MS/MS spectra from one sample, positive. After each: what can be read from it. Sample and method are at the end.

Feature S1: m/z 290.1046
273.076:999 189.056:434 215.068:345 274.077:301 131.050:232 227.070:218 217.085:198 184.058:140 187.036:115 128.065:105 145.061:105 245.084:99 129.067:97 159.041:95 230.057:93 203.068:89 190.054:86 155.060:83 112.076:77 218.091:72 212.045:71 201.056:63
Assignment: C15H16NO5+; most likely C15H12O5 as [M+NH4]+. No structure assigned. Observed at 2.4 min.
Annotated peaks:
- m/z 273.076 C15H13O5+
- m/z 227.070 C14H11O3+
- m/z 217.085 C13H13O3+
- m/z 203.068 C12H11O3+
- m/z 201.056 C12H9O3+
- m/z 189.056 C11H9O3+
- m/z 184.058 C8H10NO4+
- m/z 131.050 C9H7O+
Structure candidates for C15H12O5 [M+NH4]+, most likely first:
- 0.14 7-methoxy-8-(3-methyl-5-oxo-2H-furan-4-yl)chromen-2-one, COc1ccc2ccc(=O)oc2c1C1=C(C)COC1=O
- 0.05 7-methoxy-8-(4-methyl-5-oxo-2H-furan-3-yl)chromen-2-one, COc1ccc2ccc(=O)oc2c1C1=C(C)C(=O)OC1
- 0.81 something else

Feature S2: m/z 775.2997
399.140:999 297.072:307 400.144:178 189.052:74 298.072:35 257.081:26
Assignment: Composition C40H48NaO14+; not identified further. Likely class: Coumarins and derivatives. Observed at 2.8 min.
Annotated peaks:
- m/z 189.052 C9H10NaO3+
Structure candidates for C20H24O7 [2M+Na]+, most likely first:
- 0.06 COc1cc2c(c3oc(=O)ccc13)C(OC(=O)CC(C)C)C(O)C(C)(C)O2 (in silico)
- 0.05 Grandmarin isovalerate, COc1cc2c(c3oc(=O)ccc13)C(O)C(OC(=O)CC(C)C)C(C)(C)O2
- 0.89 something else

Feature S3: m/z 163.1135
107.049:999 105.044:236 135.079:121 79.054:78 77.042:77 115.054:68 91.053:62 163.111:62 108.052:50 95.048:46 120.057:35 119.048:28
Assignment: Composition C11H15O+; not identified further. Observed at 2.9 min.
Annotated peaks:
- m/z 163.111 C11H15O+ precursor
- m/z 135.079 C9H11O+
- m/z 115.054 C9H7+
- m/z 107.049 C7H7O+
- m/z 95.048 C6H7O+
- m/z 91.053 C7H7+
- m/z 79.054 C6H7+

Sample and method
Mass spectrometer: Maxis II HD Bruker q-TOF
Study design: A spectral library of natural product standards from the NIH NGC collection, analysed by untargeted LC-MS/MS in positive ionization mode. Each run is a pooled well of pure compounds from a 96-well plate, so there are no experimental groups to compare.
Run details: run type: standard
Study: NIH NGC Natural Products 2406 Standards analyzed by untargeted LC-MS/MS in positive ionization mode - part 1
